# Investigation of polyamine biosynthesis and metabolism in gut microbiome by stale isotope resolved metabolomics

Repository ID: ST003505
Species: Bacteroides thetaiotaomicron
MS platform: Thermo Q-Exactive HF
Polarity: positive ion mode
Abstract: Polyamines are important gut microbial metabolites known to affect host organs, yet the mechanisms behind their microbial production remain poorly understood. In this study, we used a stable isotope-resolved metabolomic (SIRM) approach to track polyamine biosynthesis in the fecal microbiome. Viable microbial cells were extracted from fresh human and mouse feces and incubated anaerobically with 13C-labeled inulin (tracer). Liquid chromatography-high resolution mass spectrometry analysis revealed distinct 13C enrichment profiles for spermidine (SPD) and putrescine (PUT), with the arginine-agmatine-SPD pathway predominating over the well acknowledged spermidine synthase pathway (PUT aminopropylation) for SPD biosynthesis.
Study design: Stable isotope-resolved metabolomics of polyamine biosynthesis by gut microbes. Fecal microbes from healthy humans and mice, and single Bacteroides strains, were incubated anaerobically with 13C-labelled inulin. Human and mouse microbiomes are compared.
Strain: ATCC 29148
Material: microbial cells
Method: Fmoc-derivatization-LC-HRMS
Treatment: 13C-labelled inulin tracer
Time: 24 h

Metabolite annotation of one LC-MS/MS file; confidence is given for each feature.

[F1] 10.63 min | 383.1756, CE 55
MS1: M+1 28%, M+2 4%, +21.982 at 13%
179.0858 999 C14H11+
144.0810 759 C10H10N+
178.0779 482 C14H10+•
180.0889 84
157.0889 78
156.0810 72 C11H10N+
203.0450 63
304.8683 42
165.0701 41 C13H9+
132.0811 40 C9H10N+
Result: C25H23N2O2+; most likely C25H22N2O2 as [M+H]+. No structure assigned. Class: Fluorenes.
Possible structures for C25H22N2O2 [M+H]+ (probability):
  9H-fluoren-9-ylmethyl N-[2-(1H-indol-3-yl)ethyl]carbamate, O=C(NCCc1c[nH]c2ccccc12)OCC1c2ccccc2-c2ccccc21 (in silico) 14%
  other 86%

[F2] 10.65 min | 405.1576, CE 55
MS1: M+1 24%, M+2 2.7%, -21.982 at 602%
179.0862 999 C14H11+
178.0779 857 C14H10+•
180.0889 272
95.0863 168 C7H11+
304.8681 160
57.0708 130 C4H9+
289.0691 117
131.0797 97
399.9583 92
56.9657 90
Result: C25H22N2NaO2+; most likely C25H22N2O2 as [M+Na]+. No structure assigned. Another ion of the same compound would help confirm this.

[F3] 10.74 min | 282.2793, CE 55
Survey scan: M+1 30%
69.0706 999 C5H9+
134.0966 845
57.0707 800 C4H9+
272.9955 673
88.0221 669
83.0862 623 C6H11+
55.0551 621 C4H7+
81.0706 498 C6H9+
178.0779 497
179.0856 490
Result: Composition C18H36NO+; not identified further.

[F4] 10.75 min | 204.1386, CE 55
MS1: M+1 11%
204.1385 999 C13H18NO+ (precursor)
189.1151 397 C12H15NO+•
144.0809 357 C10H10N+ (loss of C3H8O)
188.1072 244 C12H14NO+ (loss of CH4)
174.0915 64 C11H12NO+ (loss of C2H6)
113.9641 53
132.0812 46 C9H10N+ (loss of C4H8O)
149.0235 34
146.0603 33 C9H8NO+ (loss of C4H10)
117.0702 25 C9H9+ (loss of C4H9NO)
Result: C13H18NO+; most likely C13H17NO as [M+H]+. No structure assigned.

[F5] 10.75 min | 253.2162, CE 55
81.0706 999 C6H9+
67.0550 788 C5H7+
69.0707 709 C5H9+
95.0861 666 C7H11+
57.0707 663 C4H9+
178.0779 592
55.0550 548 C4H7+
179.0861 456
93.0704 328 C7H9+
79.0550 287 C6H7+
Result: Composition C16H29O2+; not identified further.

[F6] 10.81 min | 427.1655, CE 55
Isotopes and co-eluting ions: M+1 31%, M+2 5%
179.0858 999 C14H11+ from *CC1c2ccccc2-c2ccccc21
178.0779 448 C14H10+•
146.0602 272 C9H8NO+
188.0709 108 C11H10NO2+ from *C(Cc1c[nH]c2ccccc12)C(=O)O
159.0920 98 C10H11N2+ tryptophan immonium
118.0656 89 C8H8N+ from *c1c[nH]c2ccccc12
180.0891 69
144.0811 63 C10H10N+
132.0811 55 C9H10N+ from *Cc1c[nH]c2ccccc12
130.0655 43 C9H8N+ indolylmethyl (quinolinium)
Result: Level 2: C26H22N2O4 | [M+H]+ | O=C(NC(Cc1c[nH]c2ccccc12)C(=O)O)OCC1c2ccccc2-c2ccccc21

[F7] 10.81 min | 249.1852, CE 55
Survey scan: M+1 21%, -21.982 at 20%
193.1225 999 C12H17O2+ (loss of C4H8)
57.0708 761 C4H9+
179.0862 516
137.0599 493 C8H9O2+
146.0602 441
178.0780 395
161.0964 326 C11H13O+ (loss of C5H12O)
133.0652 233 C9H9O+
132.0814 189
118.0655 137
Result: Composition C16H25O2+; not identified further.

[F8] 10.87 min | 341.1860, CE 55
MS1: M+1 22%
179.0858 999 C14H11+
178.0779 347 C14H10+•
84.0814 145 C5H10N+
102.0918 65 C5H12NO+
180.0893 48
339.1168 36
326.1093 34
85.0655 31
93.0372 23
57.0707 20
Result: Composition C20H25N2O3+; not identified further.

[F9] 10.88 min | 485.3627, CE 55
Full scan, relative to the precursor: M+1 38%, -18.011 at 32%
179.0863 999 C14H11+
95.0861 818 C7H11+
119.0859 806 C9H11+
107.0860 782 C8H11+
178.0779 748 C14H10+•
133.1015 716 C10H13+
93.0705 636 C7H9+
109.1017 614 C8H13+
105.0705 605 C8H9+
81.0706 602 C6H9+
Result: Composition C31H49O4+; not identified further.

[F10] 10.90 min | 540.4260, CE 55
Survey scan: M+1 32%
283.2635 999 C18H35O2+
102.0919 885 C5H12NO+
81.0706 399 C6H9+
84.0815 286 C5H10N+
179.0861 282 C14H11+
123.1172 266 C9H15+
178.0780 179 C14H10+•
57.0707 145 C4H9+
95.0861 129 C7H11+
284.2668 90
Result: Composition C31H58NO6+; not identified further.

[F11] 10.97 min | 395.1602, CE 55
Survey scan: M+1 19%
179.0859 999 C14H11+
178.0780 582 C14H10+•
304.8760 227
84.0816 127 C5H10N+
180.0893 104
156.0810 67 C11H10N+
95.0861 59 C7H11+
131.9748 53
123.1174 44 C9H15+
81.0166 44
Result: C22H23N2O5+; most likely C22H22N2O5 as [M+H]+. No structure assigned. Class: Fluorenes.
Possible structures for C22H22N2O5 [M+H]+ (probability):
  O=C(NCC(=O)N1CCCC1C(=O)O)OCC1c2ccccc2-c2ccccc21 36%
  O=C(O)CN(C(=O)CNC(=O)OCC1c2ccccc2-c2ccccc21)C1CC1 3%
  CN(C(=O)CNC(=O)OCC1c2ccccc2-c2ccccc21)C1(C(=O)O)CC1 3%
  C=CCN(CC(=O)O)C(=O)CNC(=O)OCC1c2ccccc2-c2ccccc21 3%
  other 55%

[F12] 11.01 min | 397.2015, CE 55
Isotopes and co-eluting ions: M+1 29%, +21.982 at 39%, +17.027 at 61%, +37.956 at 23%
119.0860 999 C9H11+
107.0861 119 C8H11+
91.0549 86 C7H7+
179.0860 73 C14H11+
135.0808 47 C9H11O+
133.0650 41 C9H9O+
178.0782 36
105.0704 27
120.0892 27
117.0703 24
Result: Composition C24H29O5+; not identified further.
Possible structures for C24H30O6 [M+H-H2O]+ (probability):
  Dimethyldibenzylidene sorbitol, Cc1ccc(C2OC3COC(c4ccc(C)c(C)c4)OC3C(C(O)CO)O2)cc1C 21%
  Cc1ccc(C)c(C2OC3COC(c4cc(C)ccc4C)OC3C(C(O)CO)O2)c1 7%
  other 72%

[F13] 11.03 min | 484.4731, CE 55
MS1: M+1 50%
283.2635 999 C18H35O2+
228.2326 878 C14H30NO+
88.0764 785
70.0659 661
57.0708 646 C4H9+
102.0920 628
179.0859 605
178.0780 400
311.2947 346
71.0864 323 C5H11+
Result: Composition C30H62NO3+; not identified further.

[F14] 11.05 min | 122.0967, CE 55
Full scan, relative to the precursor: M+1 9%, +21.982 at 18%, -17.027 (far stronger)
105.0704 999 C8H9+ (loss of NH3)
103.0548 219
95.0497 163
91.0549 109 C7H7+ (loss of CH5N)
93.0705 79 C7H9+ (loss of CH3N)
79.0549 71 C6H7+ (loss of C2H5N)
106.0737 54
104.0581 52
53.0395 37
122.0967 29 C8H12N+ (precursor)
Result: Composition C8H12N+; not identified further. Class: Organonitrogen compounds.

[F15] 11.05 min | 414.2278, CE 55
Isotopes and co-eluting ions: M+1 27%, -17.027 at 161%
119.0859 999 C9H11+
179.0860 319 C14H11+
178.0779 182 C14H10+•
107.0860 159 C8H11+
135.0807 110 C9H11O+
91.0549 107 C7H7+
180.0892 65
304.8662 61
165.0700 40
95.0861 39
Result: Tentative composition C24H32NO5+.

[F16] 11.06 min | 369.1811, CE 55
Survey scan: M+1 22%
179.0858 999 C14H11+
178.0780 360 C14H10+•
84.0815 171 C5H10N+
180.0891 62
130.0865 21
Result: C21H25N2O4+; most likely C21H24N2O4 as [M+H]+. No structure assigned. Class: Fluorenes.
Possible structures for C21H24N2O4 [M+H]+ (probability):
  NC(CCCCNC(=O)OCC1c2ccccc2-c2ccccc21)C(=O)O 30%
  Fmoc-Lys-OH, NCCCCC(NC(=O)OCC1c2ccccc2-c2ccccc21)C(=O)O 27%
  other 43%

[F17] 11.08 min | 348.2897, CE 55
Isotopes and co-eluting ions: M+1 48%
95.0498 999 C6H7O+
179.0858 987
81.0704 783 C6H9+
105.0703 538 C8H9+
79.0549 535 C6H7+
95.0859 480 C7H11+
178.0780 458
67.0550 449 C5H7+
107.0859 443 C8H11+
93.0704 384 C7H9+
Result: Tentative composition C22H38NO2+.

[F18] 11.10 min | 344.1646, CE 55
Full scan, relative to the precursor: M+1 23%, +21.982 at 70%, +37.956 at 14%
179.0858 999 C14H11+
178.0780 574 C14H10+•
105.0703 532 C8H9+
304.8740 110
74.0524 58
71.0688 53
132.8552 47
229.2152 45
Result: Composition C23H22NO2+; not identified further. Class: Fluorenes.

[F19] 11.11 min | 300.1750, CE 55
179.0858 999 C14H11+
105.0704 402 C8H9+
178.0779 364 C14H10+•
165.0702 202 C13H9+
205.1018 78 C16H13+ (loss of C6H9N)
180.0886 76
254.1093 47
57.0706 44 C4H9+
253.1017 39
203.0855 32
Result: Composition C22H22N+; not identified further.

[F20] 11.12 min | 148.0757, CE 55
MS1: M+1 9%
105.0704 999 C8H9+ (loss of HNCO)
148.0758 689 C9H10NO+ (precursor)
130.0654 539 C9H8N+ (loss of H2O)
103.0547 329 C8H7+ (loss of CH3NO)
79.0549 55 C6H7+ (loss of C3H3NO)
119.0495 48 C8H7O+ (loss of CH3N)
106.0737 37
131.0492 36
131.0688 25
Result: Composition C9H10NO+; not identified further.

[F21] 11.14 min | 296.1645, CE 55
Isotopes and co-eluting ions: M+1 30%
179.0858 999 C14H11+
178.0780 685 C14H10+•
202.1580 264
202.1460 170
165.0699 159 C13H9+
81.0705 158 C6H9+
93.0703 126 C7H9+
95.0861 118 C7H11+
180.0888 106
86.0606 95 C4H8NO+
Result: Composition C19H22NO2+; not identified further.

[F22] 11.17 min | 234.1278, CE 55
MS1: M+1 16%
234.1279 999 C17H16N+ (precursor)
219.1046 433 C16H13N+•
204.0810 409 C15H10N+ (loss of C2H6)
218.0967 274 C16H12N+ (loss of CH4)
178.0778 146 C14H10+•
192.0934 116 C15H12+•
179.0864 113 C14H11+ (loss of C3H5N)
56.9656 37
57.0707 37 C4H9+
220.1081 36
Result: Composition C17H16N+; not identified further.

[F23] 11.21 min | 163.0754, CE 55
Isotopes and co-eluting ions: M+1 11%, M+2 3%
105.0340 999 C7H5O+ (loss of C3H6O)
95.0497 117 C6H7O+ (loss of C4H4O)
135.0444 36
163.0754 33 C10H11O2+ (precursor)
72.9379 28
106.0373 28
53.0395 26
113.9641 25
133.0286 24
Result: Composition C10H11O2+; not identified further.

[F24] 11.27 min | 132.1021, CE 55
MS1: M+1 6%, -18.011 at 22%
62.0245 999 CH4NO2+ (loss of C5H10)
132.1021 376 C6H14NO2+ (precursor)
71.0863 337 C5H11+ (loss of CH3NO2)
53.0030 81 C3HO+ (loss of C3H13NO)
90.0556 72 C3H8NO2+ (loss of C3H6)
97.0622 31
86.0971 30
59.0242 27
66.9850 25
Result: C6H14NO2+; most likely C6H13NO2 as [M+H]+. No structure assigned.

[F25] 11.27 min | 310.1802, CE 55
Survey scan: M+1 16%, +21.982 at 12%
179.0857 999 C14H11+
178.0778 656 C14H10+•
56.9657 207
69.0707 100 C5H9+
95.0861 100 C7H11+
81.0705 95 C6H9+
55.0551 75 C4H7+
93.0704 73 C7H9+
67.0551 65 C5H7+
107.0861 60 C8H11+
Result: Composition C20H24NO2+; not identified further.

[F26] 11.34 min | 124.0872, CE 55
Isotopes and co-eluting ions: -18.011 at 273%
124.0873 999 C6H10N3+ (precursor)
81.0455 197 C4H5N2+ (loss of C2H5N)
107.0609 176 C6H7N2+ (loss of NH3)
83.0612 136 C4H7N2+ (loss of C2H3N)
95.0498 134
80.0500 126 C5H6N+ (loss of CH4N2)
56.0503 90 C3H6N+ (loss of C3H4N2)
79.0551 84
106.0740 72
79.9366 71
Result: Composition C6H10N3+; not identified further.

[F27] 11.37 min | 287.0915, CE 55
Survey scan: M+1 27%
133.0651 999 C9H9O+
123.0444 876 C7H7O2+
105.0703 692 C8H9+
107.0497 597 C7H7O+
179.0861 236 C14H11+
178.0781 200 C14H10+•
57.0708 131 C4H9+
95.0498 99 C6H7O+
67.0551 97 C5H7+
79.0550 95 C6H7+
Result: C16H15O5+; most likely C16H14O5 as [M+H]+. No structure assigned.
Possible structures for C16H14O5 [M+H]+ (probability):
  4-(3,4-dihydroxyphenyl)-3-(4-hydroxyphenyl)oxolan-2-one, O=C1OCC(c2ccc(O)c(O)c2)C1c1ccc(O)cc1 10%
  other 90%

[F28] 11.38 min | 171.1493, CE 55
72.0451 999 C3H6NO+ (loss of C6H13N)
89.0716 520 C3H9N2O+ (loss of C6H10)
83.0861 322 C6H11+ (loss of C3H8N2O)
55.0551 303 C4H7+
93.0577 250 C6H7N+•
92.0501 175 C6H6N+ (loss of C3H13NO)
171.1494 158 C9H19N2O+ (precursor)
84.9604 110
69.0706 77 C5H9+
94.0612 69
Result: C9H19N2O+; most likely C9H18N2O as [M+H]+. No structure assigned.
Possible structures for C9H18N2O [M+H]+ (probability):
  3-Cyclohexyl-1,1-dimethylurea, CN(C)C(=O)NC1CCCCC1 25%
  other 75%

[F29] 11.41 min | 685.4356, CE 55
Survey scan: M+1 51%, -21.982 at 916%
179.0859 999 C14H11+
178.0779 464 C14H10+•
118.0870 215
572.9166 141
325.8599 129
60.9736 128
304.8786 115
381.9787 114
439.5175 110
663.8693 108
Result: C42H63NaO4P+; most likely C42H63O4P as [M+Na]+. No structure assigned. Class: Organic phosphoric acids and derivatives. Another ion of the same compound would help confirm this.

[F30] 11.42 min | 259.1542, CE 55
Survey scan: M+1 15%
129.0185 999 C5H5O4+
68.9979 418 C3HO2+
57.0707 156 C4H9+
87.0083 93 C3H3O3+
167.0732 66
101.0603 47 C5H9O2+
83.0497 32
55.0551 31
129.0553 31
105.0705 27
Result: C13H23O5+; most likely C13H22O5 as [M+H]+. No structure assigned. Class: Keto acids and derivatives.
Possible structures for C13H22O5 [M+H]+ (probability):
  dibutyl 3-oxopentanedioate, CCCCOC(=O)CC(=O)CC(=O)OCCCC 6%
  dibutyl 2-acetylpropanedioate, CCCCOC(=O)C(C(C)=O)C(=O)OCCCC 5%
  ditert-butyl 3-oxopentanedioate, CC(C)(C)OC(=O)CC(=O)CC(=O)OC(C)(C)C 3%
  other 86%
